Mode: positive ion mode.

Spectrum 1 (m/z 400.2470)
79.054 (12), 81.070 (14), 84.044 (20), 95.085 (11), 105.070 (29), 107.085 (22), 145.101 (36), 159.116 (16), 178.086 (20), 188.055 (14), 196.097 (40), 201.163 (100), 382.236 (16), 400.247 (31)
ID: Fragment formulas: 201.163 C15H21+, 196.097 C10H14NO3+, 145.101 C11H13+, 107.085 C8H11+, 105.070 C8H9+, 84.044 C4H6NO+. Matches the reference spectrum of Altersetin. Formula C24H33NO4, ion [M+H]+, structure CC=CC=CC1C=CC2CC(C)CCC2C1(C)C(O)=C1C(=O)C(C(C)O)N=C1O. Ambiguous: CC=CC=CC1C=CC2CC(C)CCC2C1(C)C(=O)c1c(O)[nH]c(C(C)O)c1O fits too. Compound class: Organoheterocyclic compounds > Pyrrolines. Elutes at 6.8 min.

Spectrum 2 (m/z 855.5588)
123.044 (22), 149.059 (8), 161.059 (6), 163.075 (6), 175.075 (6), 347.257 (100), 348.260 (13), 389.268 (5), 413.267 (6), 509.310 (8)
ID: Unassigned. Elutes at 7.3 min.

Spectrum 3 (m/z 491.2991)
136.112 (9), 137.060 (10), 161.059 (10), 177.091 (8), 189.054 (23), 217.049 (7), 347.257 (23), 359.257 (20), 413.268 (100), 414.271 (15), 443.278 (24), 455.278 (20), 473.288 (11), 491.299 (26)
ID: Assigned ions: 455.278 C28H39O5+, 443.278 C27H39O5+, 413.268 C26H37O4+, 359.257 C23H35O3+, 347.257 C22H35O3+, 189.054 C11H9O3+. Ion formula C28H43O7+; adduct and structure open. (p = 0.98). Elutes at 7.3 min.

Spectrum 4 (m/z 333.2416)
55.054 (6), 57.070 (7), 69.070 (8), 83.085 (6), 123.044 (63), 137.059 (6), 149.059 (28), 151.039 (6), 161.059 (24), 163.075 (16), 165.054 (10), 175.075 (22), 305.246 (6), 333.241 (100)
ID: Ion formula C21H33O3+; adduct and structure open. (p = 1.00). Elutes at 7.0 min.

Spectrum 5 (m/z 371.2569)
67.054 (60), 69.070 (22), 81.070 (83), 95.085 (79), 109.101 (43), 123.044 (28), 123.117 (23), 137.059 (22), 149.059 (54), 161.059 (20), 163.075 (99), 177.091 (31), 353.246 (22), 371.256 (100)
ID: Ion formula C24H35O3+; adduct and structure open. (p = 0.99). Elutes at 7.0 min.

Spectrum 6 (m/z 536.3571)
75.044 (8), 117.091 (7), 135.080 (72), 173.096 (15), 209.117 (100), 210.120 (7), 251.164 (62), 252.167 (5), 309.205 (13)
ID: Likely formula C30H46O7 ([M+NH4]+, ion C30H50NO7+). Likely class: Benzene and substituted derivatives. (p = 0.97). Elutes at 6.8 min.

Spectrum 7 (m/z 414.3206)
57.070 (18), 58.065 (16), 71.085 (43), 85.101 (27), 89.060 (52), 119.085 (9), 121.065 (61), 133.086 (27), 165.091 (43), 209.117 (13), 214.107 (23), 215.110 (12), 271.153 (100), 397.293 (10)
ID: Main product ions: 271.153 C14H23O5+, 165.091 C10H13O2+, 121.065 C8H9O+, 71.085 C5H11+. Ion formula C23H44NO5+; adduct and structure open. (p = 1.00). Elutes at 7.1 min.

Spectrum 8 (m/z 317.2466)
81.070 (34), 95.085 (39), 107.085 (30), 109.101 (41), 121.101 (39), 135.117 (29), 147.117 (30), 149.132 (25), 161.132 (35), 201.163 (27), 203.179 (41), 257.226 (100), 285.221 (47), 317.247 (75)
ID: Peaks explained: 285.221 C20H29O+, 257.226 C19H29+, 203.179 C15H23+, 121.101 C9H13+, 109.101 C8H13+, 95.085 C7H11+. Ion formula C21H33O2+; adduct and structure open. (p = 1.00). Elutes at 7.4 min.

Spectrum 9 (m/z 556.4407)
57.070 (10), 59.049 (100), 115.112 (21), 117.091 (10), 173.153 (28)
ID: Likely formula C28H58O9 ([M+NH4]+, ion C28H62NO9+). Likely class: Organooxygen compounds. (p = 0.97). Elutes at 6.9 min.
Chance of each structure for C28H58O9 [M+NH4]+: CCCCOCC(C)OCC(C)OCC(C)OCC(C)OCC(C)OCC(C)OCC(C)OCC(C)O: 49% | CCCCOC(C)COC(C)COC(C)COC(C)COC(C)COC(C)COC(C)COC(C)CO: 8% | none of these: 43%

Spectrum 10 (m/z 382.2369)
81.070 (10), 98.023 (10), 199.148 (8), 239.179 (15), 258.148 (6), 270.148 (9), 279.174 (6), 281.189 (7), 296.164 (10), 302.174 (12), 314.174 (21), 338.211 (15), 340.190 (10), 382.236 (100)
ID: Main product ions: 338.211 C22H28NO2+, 314.174 C19H24NO3+, 302.174 C18H24NO3+, 296.164 C19H22NO2+, 239.179 C18H23+, 81.070 C6H9+. Ion formula C24H32NO3+; adduct and structure open. (p = 1.00). Elutes at 7.3 min.

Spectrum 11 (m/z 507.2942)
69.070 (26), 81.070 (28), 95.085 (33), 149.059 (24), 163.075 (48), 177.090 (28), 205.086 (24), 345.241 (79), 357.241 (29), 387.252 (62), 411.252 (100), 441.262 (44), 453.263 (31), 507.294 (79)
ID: Fragments: 411.252 C26H35O4+, 387.252 C24H35O4+, 345.241 C22H33O3+. Ion formula C28H43O8+; adduct and structure open. (p = 0.98). Elutes at 6.8 min.

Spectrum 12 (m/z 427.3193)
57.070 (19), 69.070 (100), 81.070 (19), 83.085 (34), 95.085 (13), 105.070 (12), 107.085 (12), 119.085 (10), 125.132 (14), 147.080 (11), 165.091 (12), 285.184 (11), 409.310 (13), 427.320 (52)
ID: Fragment formulas: 83.085 C6H11+, 81.070 C6H9+, 69.070 C5H9+. Level 3: related to the [M+H]+ ion of Ergosterol peroxide, CC(C)C(C)C=CC(C)C1CCC2C1(C)CCC1C23C=CC2(CC(O)CCC12C)OO3, with -H2 (-2.0157 Da). That gives C28H42O3 ([M+H]+). The scaffold is a hypothesis. Elutes at 7.3 min.

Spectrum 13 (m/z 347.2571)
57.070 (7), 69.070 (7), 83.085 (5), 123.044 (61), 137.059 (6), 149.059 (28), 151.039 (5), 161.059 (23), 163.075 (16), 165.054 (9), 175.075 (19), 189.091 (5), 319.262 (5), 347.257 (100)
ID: Ion formula C22H35O3+; adduct and structure open. (p = 1.00). Elutes at 7.0 min.

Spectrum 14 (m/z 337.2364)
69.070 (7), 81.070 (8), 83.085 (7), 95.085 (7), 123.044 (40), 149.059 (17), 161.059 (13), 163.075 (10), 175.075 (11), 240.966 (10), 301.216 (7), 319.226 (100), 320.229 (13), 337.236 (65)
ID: Ion formula C20H33O4+; adduct and structure open. (p = 0.92). Elutes at 6.7 min.

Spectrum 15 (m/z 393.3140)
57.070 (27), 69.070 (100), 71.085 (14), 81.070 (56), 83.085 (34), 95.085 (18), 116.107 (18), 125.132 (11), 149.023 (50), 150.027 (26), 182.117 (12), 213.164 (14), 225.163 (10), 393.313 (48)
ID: Ion formula C28H41O+; adduct and structure open. Likely class: Steroids and steroid derivatives. (p = 0.98). Elutes at 6.8 min.
Chance of each structure for C28H44O3 [M+H-2H2O]+: 3beta,5alpha-dihydroxyergosta-7,22-dien-6-one, CC(C)C(C)C=CC(C)C1CCC2C3=CC(=O)C4(O)CC(O)CCC4(C)C3CCC21C: 5% | CC(C)C(C)C=CC(C)C1CCC2C3=CC(O)C45CC(O)CCC4(C)C3(CCC21C)O5: 5% | CC(C)C(C)C=CC(C)C1CCC2C3(O)C=CC4(O)CC(O)CCC4(C)C3=CCC12C: 4% | none of these: 86%

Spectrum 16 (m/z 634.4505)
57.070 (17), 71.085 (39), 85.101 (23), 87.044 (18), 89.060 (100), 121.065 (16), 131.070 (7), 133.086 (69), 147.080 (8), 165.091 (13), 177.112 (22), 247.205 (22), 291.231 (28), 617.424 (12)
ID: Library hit: Nonoxynol-9; C33H60O10; [M+NH4]+; CCCCCCCCCc1ccc(OCCOCCOCCOCCOCCOCCOCCOCCOCCO)cc1. Belongs to Benzenoids / Phenol ethers. Elutes at 7.1 min.

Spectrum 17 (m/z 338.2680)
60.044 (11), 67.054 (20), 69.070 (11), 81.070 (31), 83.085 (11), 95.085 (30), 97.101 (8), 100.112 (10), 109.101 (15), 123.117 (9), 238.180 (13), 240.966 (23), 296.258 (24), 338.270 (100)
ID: Fragments: 296.258 C18H34NO2+, 95.085 C7H11+, 81.070 C6H9+. Ion formula C20H36NO3+; adduct and structure open. (p = 0.93). Elutes at 7.0 min.

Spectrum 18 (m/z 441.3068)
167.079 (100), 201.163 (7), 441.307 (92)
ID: No confident match or formula. Elutes at 6.8 min.

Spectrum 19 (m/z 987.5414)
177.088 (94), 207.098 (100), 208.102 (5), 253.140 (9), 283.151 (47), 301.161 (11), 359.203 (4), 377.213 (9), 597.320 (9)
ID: Not annotated. Elutes at 6.7 min.

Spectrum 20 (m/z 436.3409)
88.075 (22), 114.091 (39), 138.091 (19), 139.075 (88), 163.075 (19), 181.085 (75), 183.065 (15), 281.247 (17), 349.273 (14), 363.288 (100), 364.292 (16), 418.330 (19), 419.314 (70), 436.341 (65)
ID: Ion formula C26H46NO4+; adduct and structure open. (p = 0.97). Elutes at 7.1 min.

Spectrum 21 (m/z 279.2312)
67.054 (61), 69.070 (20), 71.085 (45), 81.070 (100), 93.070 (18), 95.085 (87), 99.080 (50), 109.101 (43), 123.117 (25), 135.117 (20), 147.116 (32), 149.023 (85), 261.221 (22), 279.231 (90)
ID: Ion formula C18H31O2+; adduct and structure open. (p = 1.00). Elutes at 7.1 min.

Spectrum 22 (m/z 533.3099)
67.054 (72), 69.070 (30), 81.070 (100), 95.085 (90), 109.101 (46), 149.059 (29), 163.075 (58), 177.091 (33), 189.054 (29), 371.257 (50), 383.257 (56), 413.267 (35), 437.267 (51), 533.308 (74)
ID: Ion formula C30H45O8+; adduct and structure open. (p = 0.99). Elutes at 7.0 min.

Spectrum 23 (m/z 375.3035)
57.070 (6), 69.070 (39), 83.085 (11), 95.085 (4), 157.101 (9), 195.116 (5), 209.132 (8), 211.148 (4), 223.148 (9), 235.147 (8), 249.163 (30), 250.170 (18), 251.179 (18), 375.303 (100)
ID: Ion formula C28H39+; adduct and structure open. (p = 1.00). Elutes at 7.1 min.

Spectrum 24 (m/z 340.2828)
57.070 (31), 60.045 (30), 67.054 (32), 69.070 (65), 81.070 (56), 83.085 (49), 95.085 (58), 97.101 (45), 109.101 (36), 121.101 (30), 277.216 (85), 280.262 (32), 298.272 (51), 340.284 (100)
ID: Ion formula C20H38NO3+; adduct and structure open. (p = 1.00). Elutes at 6.9 min.

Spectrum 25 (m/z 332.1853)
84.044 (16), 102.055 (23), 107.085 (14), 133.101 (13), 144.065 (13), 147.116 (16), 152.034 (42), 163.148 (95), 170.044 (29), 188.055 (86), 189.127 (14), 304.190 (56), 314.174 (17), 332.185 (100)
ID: Ion formula C19H26NO4+; adduct and structure open. (p = 1.00). Elutes at 7.3 min.

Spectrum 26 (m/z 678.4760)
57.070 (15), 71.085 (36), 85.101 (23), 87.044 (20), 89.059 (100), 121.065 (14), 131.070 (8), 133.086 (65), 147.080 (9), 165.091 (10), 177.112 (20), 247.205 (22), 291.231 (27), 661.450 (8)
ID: Ion formula C35H68NO11+; adduct and structure open. Likely class: Phenol ethers. (p = 0.99). Elutes at 7.1 min.

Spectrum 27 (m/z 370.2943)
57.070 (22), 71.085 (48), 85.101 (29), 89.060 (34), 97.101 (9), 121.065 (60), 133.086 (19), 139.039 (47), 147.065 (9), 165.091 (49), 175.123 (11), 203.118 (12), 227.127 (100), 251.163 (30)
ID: Peaks explained: 227.127 C12H19O4+, 121.065 C8H9O+. Likely formula C21H36O4 ([M+NH4]+, ion C21H40NO4+). (p = 0.93). Elutes at 7.1 min.

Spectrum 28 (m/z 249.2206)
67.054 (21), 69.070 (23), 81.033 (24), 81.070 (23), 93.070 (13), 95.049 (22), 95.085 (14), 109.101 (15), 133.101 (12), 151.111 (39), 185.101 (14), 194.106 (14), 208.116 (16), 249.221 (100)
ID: Ion formula C17H29O+; adduct and structure open. (p = 1.00). Elutes at 6.8 min.

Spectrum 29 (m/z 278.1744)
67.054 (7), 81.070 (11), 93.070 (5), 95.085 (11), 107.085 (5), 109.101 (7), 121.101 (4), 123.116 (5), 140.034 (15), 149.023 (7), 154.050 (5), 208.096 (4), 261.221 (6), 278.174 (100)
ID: Likely formula C16H23NO3 ([M+H]+, ion C16H24NO3+). (p = 0.99). Elutes at 7.2 min.
Chance of each structure for C16H23NO3 [M+H]+: Cordypyridone B, C=CC1(C)CC(C)CC(C)C1c1c(O)ccn(O)c1=O: 18% | CC1CC(C)C2c3c(ccn(O)c3=O)OC(C)C2(C)C1: 8% | Asperpyridone A, COn1ccc2c(c1=O)C1C(C)CC(C)CC1C(C)O2: 4% | Hypocrellutin A, CC1CC(C)C2c3c(ccn(O)c3=O)OC(C)(C1)C2C: 4% | Methyl pyridoxatin, C=CC1CC(C)CC(C)C1c1c(O)ccn(OC)c1=O: 3% | none of these: 63%

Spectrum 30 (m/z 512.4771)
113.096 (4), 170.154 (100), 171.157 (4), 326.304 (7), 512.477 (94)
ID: Tentative composition C30H62N3O3+. (p = 0.67). Elutes at 7.1 min.

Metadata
Source: Alternaria
MS platform: Q Exactive
Preparation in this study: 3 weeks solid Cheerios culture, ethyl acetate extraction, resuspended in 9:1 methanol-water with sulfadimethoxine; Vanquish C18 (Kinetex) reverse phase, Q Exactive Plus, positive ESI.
Sample metadata: extract: ethyl acetate; method: C18 reverse phase, positive ESI, Q Exactive; material: fungal culture extract; time: 3 weeks
Dataset: Chemical and Genetic Fungal Diversity
